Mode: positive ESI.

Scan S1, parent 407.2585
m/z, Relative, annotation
407.2589, 25, C27H35O3+ (precursor)
298.1930, 30, C20H26O2+•
239.1431, 15, C17H19O+
221.1325, 10, C17H17+
211.1484, 18, C16H19+
209.1326, 15, C16H17+
197.1329, 11, C15H17+
195.1163, 12, C15H15+
181.1223, 11, C11H17O2+
181.1015, 12, C14H13+
173.0967, 10, C12H13O+
171.1167, 18, C13H15+
169.1016, 20, C13H13+
157.1013, 26, C12H13+
155.1069, 10, C9H15O2+
153.1275, 10, C10H17O+
145.1013, 22, C11H13+
143.0855, 16, C11H11+
139.1120, 20, C9H15O+
133.1013, 14, C10H13+
133.0649, 100, C9H9O+
131.0858, 12, C10H11+
125.0960, 12, C8H13O+
123.0806, 10, C8H11O+
119.0859, 18, C9H11+
113.0960, 22, C7H13O+
107.0854, 27, C8H11+
105.0700, 26, C8H9+
97.0649, 30, C6H9O+
95.0854, 19, C7H11+
95.0492, 48, C6H7O+
93.0701, 22, C7H9+
91.0543, 10, C7H7+
83.0857, 20, C6H11+
83.0494, 11, C5H7O+
79.0545, 11, C6H7+
Annotation?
The ion is C27H35O3+. Observed at 5.2 min.

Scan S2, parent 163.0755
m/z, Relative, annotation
163.0756, 27, C10H11O2+ (precursor)
105.0336, 100, C7H5O+ (C3H6O lost)
Which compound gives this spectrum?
Likely formula C10H10O2 ([M+H]+, ion C10H11O2+). Observed at 5.3 min.
Chance of each structure for C10H10O2 [M+H]+: Allyl benzoate, C=CCOC(=O)c1ccccc1: 0.34 | Benzoylacetone, CC(=O)CC(=O)c1ccccc1: 0.22 | 1-(7-methoxycyclohepta-1,3,4,6-tetraen-1-yl)ethanone, COC1=CC=C=CC=C1C(C)=O: 0.14 | none of these: 0.30

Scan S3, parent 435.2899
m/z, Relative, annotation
435.2879, 12, C29H39O3+ (precursor)
207.1389, 5, C13H19O2+
197.1319, 5, C15H17+
183.1173, 7, C14H15+
173.1329, 6, C13H17+
171.1172, 6, C13H15+
169.1017, 5, C13H13+
161.0964, 7, C11H13O+
159.1166, 4, C12H15+
157.1019, 9, C12H13+
151.0759, 5, C9H11O2+
145.1012, 12, C11H13+
143.0856, 8, C11H11+
133.1014, 7, C10H13+
131.0857, 7, C10H11+
121.1013, 10, C9H13+
119.0856, 13, C9H11+
109.0649, 100, C7H9O+
107.0856, 7, C8H11+
105.0700, 8, C8H9+
95.0858, 6, C7H11+
93.0700, 6, C7H9+
91.0544, 4, C7H7+
81.0703, 5, C6H9+
Identity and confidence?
The ion is C29H39O3+. Observed at 5.4 min.

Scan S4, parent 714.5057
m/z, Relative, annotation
573.4886, 100, C37H65O4+
335.2597, 5, C21H35O3+
184.0731, 6, C5H15NO4P+
135.1168, 8, C10H15+
133.1015, 4, C10H13+
123.1170, 4, C9H15+
121.1013, 10, C9H13+
109.1013, 13, C8H13+
107.0856, 8, C8H11+
105.0700, 5, C8H9+
97.1014, 5, C7H13+
95.0857, 20, C7H11+
93.0700, 12, C7H9+
91.0544, 4, C7H7+
85.1013, 7, C6H13+
83.0858, 7, C6H11+
81.0702, 17, C6H9+
79.0545, 9, C6H7+
Best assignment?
The ion is C39H73NO8P+. Observed at 5.4 min.

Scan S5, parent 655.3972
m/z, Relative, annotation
655.3975, 100, C40H56NaO6+ (precursor)
637.3850, 6, C40H54NaO5+ (H2O lost)
597.3563, 50, 
579.3440, 4, C37H48NaO4+ (C3H8O2 lost)
563.3329, 8, C33H48NaO6+ (C7H8 lost)
549.3203, 9, 
539.3137, 43, C34H44NaO4+
505.2938, 9, 
491.2774, 12, C29H40NaO5+
447.2515, 14, C27H36NaO4+
433.2351, 15, C26H34NaO4+
425.2451, 3, C28H34NaO2+
399.2144, 3, C22H32NaO5+
341.1744, 6, C21H25O4+
311.1384, 4, 
293.1270, 5, 
109.0260, 4, C4H6NaO2+
Which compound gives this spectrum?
The ion is C40H56NaO6+. Another ion of the same compound would help confirm this. Observed at 5.4 min.

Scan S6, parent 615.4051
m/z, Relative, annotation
299.2019, 24, C20H27O2+
298.1938, 14, C20H26O2+•
285.1862, 19, C19H25O2+
261.1640, 19, C20H21+
223.1496, 14, 
221.1543, 23, C14H21O2+
221.1329, 18, C17H17+
209.1331, 25, C16H17+
197.1329, 18, C15H17+
195.1172, 24, C15H15+
185.1328, 14, C14H17+
183.1172, 19, C14H15+
181.1225, 53, C11H17O2+
171.1167, 22, C13H15+
169.1014, 22, C13H13+
159.1171, 17, C12H15+
157.1015, 40, C12H13+
155.1068, 24, C9H15O2+
153.1275, 13, C10H17O+
145.1014, 31, C11H13+
143.0858, 21, C11H11+
139.1119, 47, C9H15O+
133.1015, 22, C10H13+
131.0857, 17, C10H11+
125.0962, 36, C8H13O+
123.0806, 26, C8H11O+
121.1013, 24, C9H13+
119.0857, 32, C9H11+
113.0963, 35, C7H13O+
107.0856, 70, C8H11+
105.0701, 27, C8H9+
97.0650, 62, C6H9O+
95.0857, 37, C7H11+
93.0701, 20, C7H9+
83.0858, 100, C6H11+
83.0495, 18, C5H7O+
What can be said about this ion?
The ion is C40H55O5+. Another ion of the same compound would help confirm this. Observed at 5.5 min.

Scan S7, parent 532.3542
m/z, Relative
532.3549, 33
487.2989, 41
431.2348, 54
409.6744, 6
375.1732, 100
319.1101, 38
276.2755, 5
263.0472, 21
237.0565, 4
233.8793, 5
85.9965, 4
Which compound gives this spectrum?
Not annotated. Observed at 5.9 min.

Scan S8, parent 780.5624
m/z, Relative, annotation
747.2742, 4, 
601.4813, 7, C38H65O5+
583.4714, 17, C38H63O4+
337.2729, 12, C21H37O3+
335.2574, 49, C21H35O3+
325.2808, 4, 
323.2584, 47, C20H35O3+
321.2434, 5, C20H33O3+
261.2222, 5, C18H29O+
247.2064, 5, C17H27O+
184.0736, 100, 
173.1328, 7, C13H17+
161.1326, 12, C12H17+
159.1180, 5, C12H15+
149.1327, 13, C11H17+
147.1168, 7, C11H15+
145.1013, 4, C11H13+
135.1169, 14, C10H15+
133.1014, 13, C10H13+
131.0861, 5, C10H11+
124.9998, 4, 
123.1170, 7, C9H15+
121.1014, 11, C9H13+
119.0853, 7, C9H11+
109.1012, 24, C8H13+
107.0860, 10, C8H11+
105.0702, 14, C8H9+
97.1013, 4, C7H13+
95.0855, 38, C7H11+
93.0700, 25, C7H9+
91.0542, 6, C7H7+
86.0967, 6, 
83.0856, 6, C6H11+
81.0702, 40, C6H9+
79.0545, 8, C6H7+
Which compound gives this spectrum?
[M+NH4]+ of MGDG 17:2_18:3, C44H74O10 (rule-based lipid annotation). Chain lengths come from the fragments; sn-positions and double-bond positions are open. Observed at 6.2 min.

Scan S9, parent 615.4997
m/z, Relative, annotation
615.5004, 100, C39H67O5+ (precursor)
597.4885, 21, C39H65O4+ (H2O lost)
495.5837, 5, 
337.2740, 17, C21H37O3+
335.2584, 11, C21H35O3+
310.2553, 6, 
261.2227, 25, C18H29O+
203.1778, 4, 
196.8970, 5, 
185.1321, 5, C14H17+
175.1481, 10, C13H19+
173.1324, 6, C13H17+
163.1483, 7, C12H19+
161.1325, 7, C12H17+
159.1171, 10, C12H15+
149.1331, 19, C11H17+
145.1015, 7, C11H13+
135.1173, 29, C10H15+
133.1012, 21, C10H13+
131.0856, 6, C10H11+
125.0968, 6, C8H13O+
123.1169, 10, C9H15+
121.1014, 22, C9H13+
119.0858, 24, C9H11+
109.1012, 20, C8H13+
107.0856, 24, C8H11+
105.0700, 7, C8H9+
95.0857, 42, C7H11+
93.0700, 24, C7H9+
83.0860, 16, C6H11+
81.0702, 49, C6H9+
79.0543, 6, C6H7+
Annotation?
Likely formula C39H66O5 ([M+H]+, ion C39H67O5+). Observed at 6.3 min.

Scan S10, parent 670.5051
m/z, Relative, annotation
670.5047, 100, C41H68NO6+ (precursor)
652.4918, 19, C41H66NO5+ (H2O lost)
612.4672, 5, 
392.2804, 9, C23H38NO4+
335.2594, 41, C21H35O3+
318.2429, 9, C20H32NO2+
301.2140, 4, 
300.2327, 8, C20H30NO+
220.1698, 8, C14H22NO+
212.7616, 5, 
173.1333, 6, C13H17+
164.1437, 8, C11H18N+
159.1174, 6, C12H15+
147.1163, 8, C11H15+
145.1014, 6, C11H13+
143.0854, 5, C11H11+
135.1163, 5, C10H15+
131.0854, 6, C10H11+
124.1118, 7, C8H14N+
123.1169, 4, C9H15+
121.1011, 15, C9H13+
119.0858, 17, C9H11+
109.1012, 18, C8H13+
107.0858, 19, C8H11+
105.0699, 16, C8H9+
95.0857, 30, C7H11+
94.0652, 10, C6H8N+
93.0701, 29, C7H9+
91.0542, 19, C7H7+
84.0811, 10, C5H10N+
81.0701, 30, C6H9+
79.0545, 24, C6H7+
Which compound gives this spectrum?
The ion is best explained as C41H68NO6+. Observed at 6.6 min.

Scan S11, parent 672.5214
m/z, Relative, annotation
672.5207, 100, C41H70NO6+ (precursor)
654.5123, 24, C41H68NO5+ (H2O lost)
637.4743, 4, 
572.4381, 4, 
394.2919, 4, 
392.2801, 5, C23H38NO4+
374.2696, 4, C23H36NO3+
337.2746, 22, C21H37O3+
335.2588, 13, C21H35O3+
318.2435, 4, C20H32NO2+
302.2465, 4, 
220.1710, 3, 
166.1588, 5, C11H20N+
164.1423, 3, 
154.1228, 4, C9H16NO+
135.1172, 3, C10H15+
133.1018, 4, C10H13+
131.0857, 3, C10H11+
126.1279, 5, C8H16N+
124.1124, 3, C8H14N+
121.1015, 7, C9H13+
119.0857, 5, C9H11+
112.0765, 3, C6H10NO+
109.1011, 23, C8H13+
107.0857, 18, C8H11+
105.0699, 6, C8H9+
96.0808, 3, C6H10N+
95.0855, 21, C7H11+
94.0653, 6, C6H8N+
93.0703, 12, C7H9+
91.0544, 15, C7H7+
84.0811, 4, C5H10N+
83.0856, 6, C6H11+
82.0653, 4, C5H8N+
81.0701, 32, C6H9+
79.0545, 14, C6H7+
What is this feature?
Best ion formula, uncertain: C41H70NO6+. Observed at 6.9 min.

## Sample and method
Organism: Cucumis melo
Instrument: Q Exactive
Study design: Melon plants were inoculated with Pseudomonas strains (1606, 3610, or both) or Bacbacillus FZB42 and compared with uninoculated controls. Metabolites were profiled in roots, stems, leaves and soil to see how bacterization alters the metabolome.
Sample metadata: treatment: Bacillus FZB42; material: stem 1
Data set: bacterized plants
